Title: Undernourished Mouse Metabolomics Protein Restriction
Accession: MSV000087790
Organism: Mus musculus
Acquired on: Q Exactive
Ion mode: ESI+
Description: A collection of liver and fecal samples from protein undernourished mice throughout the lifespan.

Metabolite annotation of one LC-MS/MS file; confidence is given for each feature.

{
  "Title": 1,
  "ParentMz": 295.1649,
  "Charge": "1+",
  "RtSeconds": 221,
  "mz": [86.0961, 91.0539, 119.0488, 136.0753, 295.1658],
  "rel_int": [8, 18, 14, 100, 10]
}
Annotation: [M+H]+ of C15H22N2O4: H-Tyr-Leu-OH, CC(C)CC(NC(=O)C(N)Cc1ccc(O)cc1)C(=O)O, or an isomer much like it. Likely class: Carboxylic acids and derivatives. Estimated probability 0.94.
Candidates for C15H22N2O4 [M+H]+, with the chance of each: H-Tyr-Leu-OH, CC(C)CC(NC(=O)C(N)Cc1ccc(O)cc1)C(=O)O (40%); H-Tyr-Ile-OH, CCC(C)C(NC(=O)C(N)Cc1ccc(O)cc1)C(=O)O (9%); other (51%)
Peak formulas, by exact mass: 295.1658: C15H23N2O4+ (precursor); 136.0753: C8H10NO+; 119.0488: C8H7O+; 91.0539: C7H7+; 86.0961: C5H12N+

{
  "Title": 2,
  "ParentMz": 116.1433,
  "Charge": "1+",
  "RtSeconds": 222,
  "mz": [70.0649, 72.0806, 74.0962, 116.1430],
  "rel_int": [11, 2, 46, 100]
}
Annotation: Ion C7H18N+, likely [M+H]+ of C7H17N; structure open. Likely class: Organonitrogen compounds. Estimated probability 0.96.
Candidates for C7H17N [M+H]+, with the chance of each: N,N-diethylpropan-2-amine, CCN(CC)C(C)C (10%); CCCN(CC)CC (6%); other (84%)
Peak formulas, by exact mass: 116.1430: C7H18N+ (precursor); 74.0962: C4H12N+; 72.0806: C4H10N+

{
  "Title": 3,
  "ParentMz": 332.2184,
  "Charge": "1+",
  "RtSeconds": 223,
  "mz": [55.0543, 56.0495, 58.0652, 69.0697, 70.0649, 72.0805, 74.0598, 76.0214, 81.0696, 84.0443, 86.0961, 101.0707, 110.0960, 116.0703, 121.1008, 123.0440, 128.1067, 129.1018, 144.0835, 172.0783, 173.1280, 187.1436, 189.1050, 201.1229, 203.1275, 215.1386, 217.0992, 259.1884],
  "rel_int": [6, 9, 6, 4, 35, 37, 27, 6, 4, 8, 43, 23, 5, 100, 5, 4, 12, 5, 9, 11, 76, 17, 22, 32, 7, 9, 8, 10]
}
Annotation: Ion C15H30N3O5+, likely [M+H]+ of C15H29N3O5; structure open. Estimated probability 0.95.
Candidates for C15H29N3O5 [M+H]+, with the chance of each: Thr-Val-Ile, CCC(C)C(NC(=O)C(NC(=O)C(N)C(C)O)C(C)C)C(=O)O (21%); Thr-Val-Leu, CC(C)CC(NC(=O)C(NC(=O)C(N)C(C)O)C(C)C)C(=O)O (17%); other (62%)
Peak formulas, by exact mass: 215.1386: C10H19N2O3+; 201.1229: C9H17N2O3+; 187.1436: C9H19N2O2+; 173.1280: C8H17N2O2+; 129.1018: C6H13N2O+; 128.1067: C7H14NO+; 121.1008: C9H13+; 116.0703: C5H10NO2+; 110.0960: C7H12N+; 101.0707: C4H9N2O+; 86.0961: C5H12N+; 84.0443: C4H6NO+; 74.0598: C3H8NO+; 72.0805: C4H10N+; 70.0649: C4H8N+; 69.0697: C5H9+; 58.0652: C3H8N+; 56.0495: C3H6N+; 55.0543: C4H7+

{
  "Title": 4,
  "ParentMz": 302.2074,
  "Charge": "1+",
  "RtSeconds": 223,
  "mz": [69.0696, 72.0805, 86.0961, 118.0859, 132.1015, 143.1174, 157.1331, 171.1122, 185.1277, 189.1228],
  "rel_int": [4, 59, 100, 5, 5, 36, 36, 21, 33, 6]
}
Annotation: Ion C14H28N3O4+, likely [M+H]+ of C14H27N3O4; structure open. Estimated probability 0.96.
Candidates for C14H27N3O4 [M+H]+, with the chance of each: Ala-Val-Ile, CCC(C)C(NC(=O)C(NC(=O)C(C)N)C(C)C)C(=O)O (17%); Ala-Val-Leu, CC(C)CC(NC(=O)C(NC(=O)C(C)N)C(C)C)C(=O)O (12%); other (71%)
Peak formulas, by exact mass: 189.1228: C8H17N2O3+; 185.1277: C9H17N2O2+; 171.1122: C8H15N2O2+; 157.1331: C8H17N2O+; 143.1174: C7H15N2O+; 132.1015: C6H14NO2+; 118.0859: C5H12NO2+; 86.0961: C5H12N+; 72.0805: C4H10N+; 69.0696: C5H9+

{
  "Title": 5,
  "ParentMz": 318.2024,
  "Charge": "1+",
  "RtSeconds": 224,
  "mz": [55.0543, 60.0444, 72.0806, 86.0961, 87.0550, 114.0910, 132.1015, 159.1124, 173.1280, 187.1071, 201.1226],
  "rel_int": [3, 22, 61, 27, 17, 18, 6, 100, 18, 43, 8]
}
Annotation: Ion C14H28N3O5+, likely [M+H]+ of C14H27N3O5; structure open. Likely class: Carboxylic acids and derivatives. Estimated probability 0.98.
Candidates for C14H27N3O5 [M+H]+, with the chance of each: Ser-Val-Leu, CC(C)CC(NC(=O)C(NC(=O)C(N)CO)C(C)C)C(=O)O (15%); Ser-Val-Ile, CCC(C)C(NC(=O)C(NC(=O)C(N)CO)C(C)C)C(=O)O (12%); other (73%)
Peak formulas, by exact mass: 201.1226: C9H17N2O3+; 187.1071: C8H15N2O3+; 173.1280: C8H17N2O2+; 159.1124: C7H15N2O2+; 132.1015: C6H14NO2+; 114.0910: C6H12NO+; 87.0550: C3H7N2O+; 86.0961: C5H12N+; 72.0806: C4H10N+; 60.0444: C2H6NO+

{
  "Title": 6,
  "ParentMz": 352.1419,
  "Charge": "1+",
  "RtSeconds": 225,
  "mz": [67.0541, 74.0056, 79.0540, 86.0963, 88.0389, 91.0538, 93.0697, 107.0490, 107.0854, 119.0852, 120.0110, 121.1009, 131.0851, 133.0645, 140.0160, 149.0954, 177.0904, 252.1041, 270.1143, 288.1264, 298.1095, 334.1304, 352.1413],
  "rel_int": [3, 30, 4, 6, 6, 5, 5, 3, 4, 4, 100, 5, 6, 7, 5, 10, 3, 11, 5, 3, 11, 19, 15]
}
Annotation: Ion C14H26NO7S+, likely [M+H]+ of C14H25NO7S; structure open. Likely class: Carboxylic acids and derivatives. Estimated probability 0.91.
Candidates for C14H25NO7S [M+H]+, with the chance of each: NC(CSC(CCCCCCCC(=O)O)C(O)C(=O)O)C(=O)O (in silico) (8%); NC(CSC(C(=O)O)C(O)CCCCCCCC(=O)O)C(=O)O (in silico) (3%); other (89%)
Peak formulas, by exact mass: 352.1413: C14H26NO7S+ (precursor); 334.1304: C14H24NO6S+; 298.1095: C14H20NO4S+; 270.1143: C13H20NO3S+; 252.1041: C13H18NO2S+; 149.0954: C10H13O+; 140.0160: C6H6NOS+; 133.0645: C9H9O+; 131.0851: C10H11+; 121.1009: C9H13+; 120.0110: C3H6NO2S+; 107.0854: C8H11+; 93.0697: C7H9+; 91.0538: C7H7+; 88.0389: C3H6NO2+; 86.0963: C5H12N+; 74.0056: C2H4NS+

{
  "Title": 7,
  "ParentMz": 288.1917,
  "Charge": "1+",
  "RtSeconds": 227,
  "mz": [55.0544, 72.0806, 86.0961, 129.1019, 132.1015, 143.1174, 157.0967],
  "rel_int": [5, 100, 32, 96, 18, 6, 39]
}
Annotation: Ion C13H26N3O4+, likely [M+H]+ of C13H25N3O4; structure open. Likely class: Carboxylic acids and derivatives. Estimated probability 0.99.
Candidates for C13H25N3O4 [M+H]+, with the chance of each: Gly-Val-Leu, CC(C)CC(NC(=O)C(NC(=O)CN)C(C)C)C(=O)O (32%); Gly-Val-Ile, CCC(C)C(NC(=O)C(NC(=O)CN)C(C)C)C(=O)O (7%); other (61%)
Peak formulas, by exact mass: 157.0967: C7H13N2O2+; 143.1174: C7H15N2O+; 132.1015: C6H14NO2+; 129.1019: C6H13N2O+; 86.0961: C5H12N+; 72.0806: C4H10N+; 55.0544: C4H7+

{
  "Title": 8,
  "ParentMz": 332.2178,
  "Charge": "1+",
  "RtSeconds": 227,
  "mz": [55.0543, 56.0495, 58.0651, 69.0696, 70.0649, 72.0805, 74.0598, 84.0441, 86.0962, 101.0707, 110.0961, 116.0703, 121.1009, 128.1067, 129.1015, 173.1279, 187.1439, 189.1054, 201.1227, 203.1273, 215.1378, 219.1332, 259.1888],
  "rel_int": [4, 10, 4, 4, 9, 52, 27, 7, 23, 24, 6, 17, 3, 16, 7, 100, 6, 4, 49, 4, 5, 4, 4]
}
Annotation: Ion C15H30N3O5+, likely [M+H]+ of C15H29N3O5; structure open. Estimated probability 0.98.
Candidates for C15H29N3O5 [M+H]+, with the chance of each: Thr-Val-Ile, CCC(C)C(NC(=O)C(NC(=O)C(N)C(C)O)C(C)C)C(=O)O (21%); Thr-Val-Leu, CC(C)CC(NC(=O)C(NC(=O)C(N)C(C)O)C(C)C)C(=O)O (17%); other (62%)
Peak formulas, by exact mass: 219.1332: C9H19N2O4+; 215.1378: C10H19N2O3+; 201.1227: C9H17N2O3+; 187.1439: C9H19N2O2+; 173.1279: C8H17N2O2+; 129.1015: C6H13N2O+; 128.1067: C7H14NO+; 116.0703: C5H10NO2+; 110.0961: C7H12N+; 101.0707: C4H9N2O+; 86.0962: C5H12N+; 84.0441: C4H6NO+; 74.0598: C3H8NO+; 72.0805: C4H10N+; 70.0649: C4H8N+; 69.0696: C5H9+; 56.0495: C3H6N+; 55.0543: C4H7+

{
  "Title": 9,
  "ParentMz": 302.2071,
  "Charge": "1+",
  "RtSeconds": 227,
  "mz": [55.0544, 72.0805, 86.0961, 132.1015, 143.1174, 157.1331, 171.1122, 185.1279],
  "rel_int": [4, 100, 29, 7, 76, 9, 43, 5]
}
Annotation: Ion C14H28N3O4+, likely [M+H]+ of C14H27N3O4; structure open. Estimated probability 0.99.
Candidates for C14H27N3O4 [M+H]+, with the chance of each: Ala-Val-Ile, CCC(C)C(NC(=O)C(NC(=O)C(C)N)C(C)C)C(=O)O (18%); Ala-Val-Leu, CC(C)CC(NC(=O)C(NC(=O)C(C)N)C(C)C)C(=O)O (12%); other (70%)
Peak formulas, by exact mass: 185.1279: C9H17N2O2+; 171.1122: C8H15N2O2+; 157.1331: C8H17N2O+; 143.1174: C7H15N2O+; 132.1015: C6H14NO2+; 86.0961: C5H12N+; 72.0805: C4H10N+

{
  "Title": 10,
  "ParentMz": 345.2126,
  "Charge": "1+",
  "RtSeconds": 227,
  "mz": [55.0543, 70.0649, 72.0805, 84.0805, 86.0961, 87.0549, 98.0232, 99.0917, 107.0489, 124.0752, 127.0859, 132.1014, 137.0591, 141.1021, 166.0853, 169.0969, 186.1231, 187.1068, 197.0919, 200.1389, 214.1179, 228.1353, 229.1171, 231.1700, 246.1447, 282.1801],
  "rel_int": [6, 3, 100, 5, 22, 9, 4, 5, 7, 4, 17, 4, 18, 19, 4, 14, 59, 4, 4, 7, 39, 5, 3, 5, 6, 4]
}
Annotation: Ion C15H29N4O5+, likely [M+H]+ of C15H28N4O5; structure open. Estimated probability 0.98.
Candidates for C15H28N4O5 [M+H]+, with the chance of each: Asn-Val-Ile, CCC(C)C(NC(=O)C(NC(=O)C(N)CC(N)=O)C(C)C)C(=O)O (11%); Asn-Val-Leu, CC(C)CC(NC(=O)C(NC(=O)C(N)CC(N)=O)C(C)C)C(=O)O (5%); other (84%)
Peak formulas, by exact mass: 246.1447: C10H20N3O4+; 231.1700: C11H23N2O3+; 214.1179: C9H16N3O3+; 200.1389: C9H18N3O2+; 186.1231: C8H16N3O2+; 169.0969: C8H13N2O2+; 166.0853: C9H12NO2+; 141.1021: C7H13N2O+; 137.0591: C8H9O2+; 132.1014: C6H14NO2+; 127.0859: C6H11N2O+; 107.0489: C7H7O+; 99.0917: C5H11N2+; 87.0549: C3H7N2O+; 86.0961: C5H12N+; 84.0805: C5H10N+; 72.0805: C4H10N+; 55.0543: C4H7+

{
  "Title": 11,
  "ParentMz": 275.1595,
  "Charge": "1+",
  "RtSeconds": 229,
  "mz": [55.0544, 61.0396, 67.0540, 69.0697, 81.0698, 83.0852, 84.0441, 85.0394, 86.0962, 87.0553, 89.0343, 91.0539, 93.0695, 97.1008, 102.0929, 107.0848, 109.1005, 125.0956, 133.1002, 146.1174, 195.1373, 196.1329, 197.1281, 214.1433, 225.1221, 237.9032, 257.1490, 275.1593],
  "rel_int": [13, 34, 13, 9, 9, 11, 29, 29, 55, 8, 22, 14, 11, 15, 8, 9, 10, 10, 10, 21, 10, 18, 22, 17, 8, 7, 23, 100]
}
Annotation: Ion formula C12H23N2O5+; adduct and structure open. Estimated probability 0.98.
Peak formulas, by exact mass: 275.1593: C12H23N2O5+ (precursor); 257.1490: C12H21N2O4+; 225.1221: C11H17N2O3+; 214.1433: C11H20NO3+; 197.1281: C10H17N2O2+; 196.1329: C11H18NO2+; 146.1174: C7H16NO2+; 133.1002: C10H13+; 125.0956: C8H13O+; 109.1005: C8H13+; 107.0848: C8H11+; 97.1008: C7H13+; 93.0695: C7H9+; 91.0539: C7H7+; 89.0343: C2H5N2O2+; 87.0553: C3H7N2O+; 86.0962: C5H12N+; 85.0394: C3H5N2O+; 84.0441: C4H6NO+; 83.0852: C6H11+; 81.0698: C6H9+; 69.0697: C5H9+; 67.0540: C5H7+; 55.0544: C4H7+

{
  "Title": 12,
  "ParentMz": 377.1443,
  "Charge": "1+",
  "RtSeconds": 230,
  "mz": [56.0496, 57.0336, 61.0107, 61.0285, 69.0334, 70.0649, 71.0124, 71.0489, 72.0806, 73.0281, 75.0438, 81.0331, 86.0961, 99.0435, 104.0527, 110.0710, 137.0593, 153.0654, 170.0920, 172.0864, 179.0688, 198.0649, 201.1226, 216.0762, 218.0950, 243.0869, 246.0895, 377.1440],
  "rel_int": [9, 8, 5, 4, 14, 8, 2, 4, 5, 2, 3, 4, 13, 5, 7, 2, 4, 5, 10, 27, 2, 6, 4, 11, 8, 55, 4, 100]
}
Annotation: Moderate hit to Riboflavin, Cc1cc2nc3c(O)nc(=O)nc-3n(CC(O)C(O)C(O)CO)c2cc1C; C17H20N4O6 as [M+H]+. The formula is firmer than the structure. (Organoheterocyclic compounds / Pteridines and derivatives).
Peak formulas, by exact mass: 377.1440: C17H21N4O6+ (precursor); 216.0762: C11H10N3O2+; 198.0649: C11H8N3O+; 172.0864: C10H10N3+; 99.0435: C5H7O2+; 81.0331: C5H5O+; 75.0438: C3H7O2+; 73.0281: C3H5O2+; 71.0489: C4H7O+; 71.0124: C3H3O2+; 69.0334: C4H5O+; 61.0285: C2H5O2+; 57.0336: C3H5O+

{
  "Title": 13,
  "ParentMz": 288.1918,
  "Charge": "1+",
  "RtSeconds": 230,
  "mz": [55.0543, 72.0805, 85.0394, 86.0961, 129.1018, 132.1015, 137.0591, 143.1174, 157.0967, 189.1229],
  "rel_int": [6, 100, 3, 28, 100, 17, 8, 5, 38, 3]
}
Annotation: Ion C13H26N3O4+, likely [M+H]+ of C13H25N3O4; structure open. Likely class: Carboxylic acids and derivatives. Estimated probability 0.98.
Candidates for C13H25N3O4 [M+H]+, with the chance of each: Gly-Val-Leu, CC(C)CC(NC(=O)C(NC(=O)CN)C(C)C)C(=O)O (32%); Gly-Val-Ile, CCC(C)C(NC(=O)C(NC(=O)CN)C(C)C)C(=O)O (7%); other (61%)
Peak formulas, by exact mass: 157.0967: C7H13N2O2+; 143.1174: C7H15N2O+; 137.0591: C8H9O2+; 132.1015: C6H14NO2+; 129.1018: C6H13N2O+; 86.0961: C5H12N+; 72.0805: C4H10N+; 55.0543: C4H7+

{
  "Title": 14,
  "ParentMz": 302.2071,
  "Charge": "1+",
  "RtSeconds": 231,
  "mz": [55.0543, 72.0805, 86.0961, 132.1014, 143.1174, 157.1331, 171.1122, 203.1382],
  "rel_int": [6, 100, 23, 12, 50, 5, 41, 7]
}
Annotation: Ion C14H28N3O4+, likely [M+H]+ of C14H27N3O4; structure open. Estimated probability 0.98.
Candidates for C14H27N3O4 [M+H]+, with the chance of each: Ala-Val-Ile, CCC(C)C(NC(=O)C(NC(=O)C(C)N)C(C)C)C(=O)O (18%); Ala-Val-Leu, CC(C)CC(NC(=O)C(NC(=O)C(C)N)C(C)C)C(=O)O (12%); other (70%)
Peak formulas, by exact mass: 203.1382: C9H19N2O3+; 171.1122: C8H15N2O2+; 157.1331: C8H17N2O+; 143.1174: C7H15N2O+; 132.1014: C6H14NO2+; 86.0961: C5H12N+; 72.0805: C4H10N+; 55.0543: C4H7+

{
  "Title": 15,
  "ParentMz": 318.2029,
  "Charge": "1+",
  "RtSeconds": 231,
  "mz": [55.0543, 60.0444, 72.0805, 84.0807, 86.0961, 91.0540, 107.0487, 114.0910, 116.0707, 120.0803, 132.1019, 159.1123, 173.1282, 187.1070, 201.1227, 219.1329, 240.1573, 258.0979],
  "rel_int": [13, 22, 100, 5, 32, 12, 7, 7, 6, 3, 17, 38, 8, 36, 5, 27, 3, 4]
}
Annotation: Ion C14H28N3O5+, likely [M+H]+ of C14H27N3O5; structure open. Likely class: Polypeptides. Estimated probability 0.98.
Candidates for C14H27N3O5 [M+H]+, with the chance of each: Val-Ser-Leu, CC(C)CC(NC(=O)C(CO)NC(=O)C(N)C(C)C)C(=O)O (30%); Val-Ser-Ile, CCC(C)C(NC(=O)C(CO)NC(=O)C(N)C(C)C)C(=O)O (9%); other (61%)
Peak formulas, by exact mass: 219.1329: C9H19N2O4+; 201.1227: C9H17N2O3+; 187.1070: C8H15N2O3+; 173.1282: C8H17N2O2+; 159.1123: C7H15N2O2+; 132.1019: C6H14NO2+; 116.0707: C5H10NO2+; 114.0910: C6H12NO+; 107.0487: C7H7O+; 91.0540: C7H7+; 86.0961: C5H12N+; 84.0807: C5H10N+; 72.0805: C4H10N+; 60.0444: C2H6NO+; 55.0543: C4H7+

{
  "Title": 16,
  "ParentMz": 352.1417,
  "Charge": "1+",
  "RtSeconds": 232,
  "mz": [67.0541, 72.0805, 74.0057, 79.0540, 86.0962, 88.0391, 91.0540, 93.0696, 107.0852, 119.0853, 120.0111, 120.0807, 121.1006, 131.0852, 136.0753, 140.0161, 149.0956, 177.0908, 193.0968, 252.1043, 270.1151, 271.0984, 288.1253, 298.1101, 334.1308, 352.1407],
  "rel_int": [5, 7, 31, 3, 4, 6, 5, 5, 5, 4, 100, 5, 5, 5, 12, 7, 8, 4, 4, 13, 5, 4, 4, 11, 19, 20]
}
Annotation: Ion C14H26NO7S+, likely [M+H]+ of C14H25NO7S; structure open. Likely class: Carboxylic acids and derivatives. Estimated probability 0.91.
Candidates for C14H25NO7S [M+H]+, with the chance of each: NC(CSC(CCCCCCCC(=O)O)C(O)C(=O)O)C(=O)O (in silico) (8%); NC(CSC(C(=O)O)C(O)CCCCCCCC(=O)O)C(=O)O (in silico) (3%); other (89%)
Peak formulas, by exact mass: 352.1407: C14H26NO7S+ (precursor); 334.1308: C14H24NO6S+; 298.1101: C14H20NO4S+; 270.1151: C13H20NO3S+; 252.1043: C13H18NO2S+; 177.0908: C11H13O2+; 149.0956: C10H13O+; 140.0161: C6H6NOS+; 136.0753: C8H10NO+; 131.0852: C10H11+; 121.1006: C9H13+; 120.0807: C8H10N+; 120.0111: C3H6NO2S+; 107.0852: C8H11+; 93.0696: C7H9+; 91.0540: C7H7+; 88.0391: C3H6NO2+; 86.0962: C5H12N+; 74.0057: C2H4NS+; 72.0805: C4H10N+; 67.0541: C5H7+

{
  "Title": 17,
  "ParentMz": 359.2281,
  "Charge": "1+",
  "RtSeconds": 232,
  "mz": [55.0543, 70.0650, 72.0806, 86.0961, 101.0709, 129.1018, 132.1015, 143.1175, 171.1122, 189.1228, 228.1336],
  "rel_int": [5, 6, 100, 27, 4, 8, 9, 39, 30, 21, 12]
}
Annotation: Ion C16H31N4O5+, likely [M+H]+ of C16H30N4O5; structure open. Estimated probability 0.96.
Peak formulas, by exact mass: 228.1336: C10H18N3O3+; 189.1228: C8H17N2O3+; 171.1122: C8H15N2O2+; 143.1175: C7H15N2O+; 132.1015: C6H14NO2+; 129.1018: C6H13N2O+; 86.0961: C5H12N+; 72.0806: C4H10N+; 70.0650: C4H8N+; 55.0543: C4H7+

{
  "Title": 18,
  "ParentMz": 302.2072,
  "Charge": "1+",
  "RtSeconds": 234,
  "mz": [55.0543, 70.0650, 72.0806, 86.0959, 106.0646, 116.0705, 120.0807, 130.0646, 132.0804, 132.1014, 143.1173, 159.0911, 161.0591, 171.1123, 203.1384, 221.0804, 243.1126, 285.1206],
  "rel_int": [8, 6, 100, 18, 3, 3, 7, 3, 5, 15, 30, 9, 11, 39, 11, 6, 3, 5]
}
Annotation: Ion C14H28N3O4+, likely [M+H]+ of C14H27N3O4; structure open. Estimated probability 0.94.
Candidates for C14H27N3O4 [M+H]+, with the chance of each: Ala-Val-Ile, CCC(C)C(NC(=O)C(NC(=O)C(C)N)C(C)C)C(=O)O (17%); Ala-Val-Leu, CC(C)CC(NC(=O)C(NC(=O)C(C)N)C(C)C)C(=O)O (12%); other (71%)
Peak formulas, by exact mass: 203.1384: C9H19N2O3+; 171.1123: C8H15N2O2+; 161.0591: C10H9O2+; 159.0911: C10H11N2+; 143.1173: C7H15N2O+; 132.1014: C6H14NO2+; 132.0804: C9H10N+; 120.0807: C8H10N+; 86.0959: C5H12N+; 72.0806: C4H10N+; 70.0650: C4H8N+; 55.0543: C4H7+

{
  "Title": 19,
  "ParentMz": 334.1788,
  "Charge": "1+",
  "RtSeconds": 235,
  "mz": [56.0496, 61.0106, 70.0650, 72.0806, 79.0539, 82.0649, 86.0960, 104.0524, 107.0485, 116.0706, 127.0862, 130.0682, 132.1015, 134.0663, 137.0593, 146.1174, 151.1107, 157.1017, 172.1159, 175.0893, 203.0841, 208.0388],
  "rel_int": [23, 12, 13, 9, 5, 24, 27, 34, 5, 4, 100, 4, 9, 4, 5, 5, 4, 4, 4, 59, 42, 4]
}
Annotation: Ion C14H28N3O4S+, likely [M+H]+ of C14H27N3O4S; structure open. Likely class: Carboxylic acids and derivatives. Estimated probability 0.97.
Candidates for C14H27N3O4S [M+H]+, with the chance of each: Ala-Met-Ile, CCC(C)C(NC(=O)C(CCSC)NC(=O)C(C)N)C(=O)O (25%); other (75%)
Peak formulas, by exact mass: 203.0841: C8H15N2O2S+; 175.0893: C7H15N2OS+; 157.1017: C12H13+; 146.1174: C7H16NO2+; 137.0593: C8H9O2+; 132.1015: C6H14NO2+; 130.0682: C6H12NS+; 127.0862: C6H11N2O+; 107.0485: C7H7O+; 104.0524: C4H10NS+; 86.0960: C5H12N+; 82.0649: C5H8N+; 79.0539: C6H7+; 72.0806: C4H10N+; 70.0650: C4H8N+; 61.0106: C2H5S+; 56.0496: C3H6N+

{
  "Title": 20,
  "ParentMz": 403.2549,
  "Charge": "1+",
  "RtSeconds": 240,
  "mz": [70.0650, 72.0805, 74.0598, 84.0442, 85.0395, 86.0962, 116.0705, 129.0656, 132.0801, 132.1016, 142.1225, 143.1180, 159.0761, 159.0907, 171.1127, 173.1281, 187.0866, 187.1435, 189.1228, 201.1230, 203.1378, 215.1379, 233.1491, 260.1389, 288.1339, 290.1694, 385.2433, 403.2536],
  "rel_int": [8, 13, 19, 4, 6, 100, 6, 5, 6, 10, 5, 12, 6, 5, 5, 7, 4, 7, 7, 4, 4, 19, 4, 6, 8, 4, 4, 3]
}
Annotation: Ion C18H35N4O6+, likely [M+H]+ of C18H34N4O6; structure open. Likely class: Polypeptides. Estimated probability 0.95.
Peak formulas, by exact mass: 403.2536: C18H35N4O6+ (precursor); 290.1694: C12H24N3O5+; 215.1379: C10H19N2O3+; 203.1378: C9H19N2O3+; 189.1228: C8H17N2O3+; 187.1435: C9H19N2O2+; 173.1281: C8H17N2O2+; 171.1127: C8H15N2O2+; 159.0907: C10H11N2+; 159.0761: C6H11N2O3+; 143.1180: C7H15N2O+; 142.1225: C8H16NO+; 132.1016: C6H14NO2+; 132.0801: C9H10N+; 129.0656: C5H9N2O2+; 116.0705: C5H10NO2+; 86.0962: C5H12N+; 85.0395: C3H5N2O+; 74.0598: C3H8NO+; 72.0805: C4H10N+; 70.0650: C4H8N+

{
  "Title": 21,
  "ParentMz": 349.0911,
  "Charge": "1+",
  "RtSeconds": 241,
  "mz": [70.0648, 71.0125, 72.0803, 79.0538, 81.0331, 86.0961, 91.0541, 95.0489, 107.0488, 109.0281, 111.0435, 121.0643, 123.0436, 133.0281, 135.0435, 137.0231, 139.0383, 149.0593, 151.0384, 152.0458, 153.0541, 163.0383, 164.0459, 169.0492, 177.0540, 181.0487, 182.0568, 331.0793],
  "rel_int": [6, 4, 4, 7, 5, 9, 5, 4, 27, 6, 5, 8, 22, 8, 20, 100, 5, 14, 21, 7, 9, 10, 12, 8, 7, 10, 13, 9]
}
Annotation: Ion C17H17O8+, likely [M+H]+ of C17H16O8; structure open. Estimated probability 0.95.
Candidates for C17H16O8 [M+H]+, with the chance of each: COc1cc(C(=O)O)ccc1OC(CO)C(=O)c1ccc(O)c(O)c1 (in silico) (10%); crassifogenin C, O=C(c1ccc(O)c(O)c1)C(O)CC1(c2ccc(O)c(O)c2)OC1O (5%); other (85%)
Peak formulas, by exact mass: 331.0793: C17H15O7+; 182.0568: C9H10O4+•; 181.0487: C9H9O4+; 177.0540: C10H9O3+; 169.0492: C8H9O4+; 164.0459: C9H8O3+•; 163.0383: C9H7O3+; 153.0541: C8H9O3+; 151.0384: C8H7O3+; 149.0593: C9H9O2+; 139.0383: C7H7O3+; 137.0231: C7H5O3+; 135.0435: C8H7O2+; 133.0281: C8H5O2+; 123.0436: C7H7O2+; 121.0643: C8H9O+; 111.0435: C6H7O2+; 109.0281: C6H5O2+; 107.0488: C7H7O+; 95.0489: C6H7O+; 91.0541: C7H7+; 81.0331: C5H5O+; 79.0538: C6H7+; 71.0125: C3H3O2+

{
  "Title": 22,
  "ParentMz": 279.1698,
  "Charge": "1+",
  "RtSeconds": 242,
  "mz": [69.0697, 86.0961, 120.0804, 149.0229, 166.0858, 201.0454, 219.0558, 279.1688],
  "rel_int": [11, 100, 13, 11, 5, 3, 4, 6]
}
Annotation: Ion C15H23N2O3+, likely [M+H]+ of C15H22N2O3; structure open. Likely class: Carboxylic acids and derivatives. Estimated probability 0.99.
Candidates for C15H22N2O3 [M+H]+, with the chance of each: H-Ile-Phe, CCC(C)C(N)C(=O)NC(Cc1ccccc1)C(=O)O (17%); H-Leu-Phe-OH, CC(C)CC(N)C(=O)NC(Cc1ccccc1)C(=O)O (6%); other (77%)
Peak formulas, by exact mass: 279.1688: C15H23N2O3+ (precursor); 166.0858: C9H12NO2+; 149.0229: C8H5O3+; 120.0804: C8H10N+; 86.0961: C5H12N+; 69.0697: C5H9+
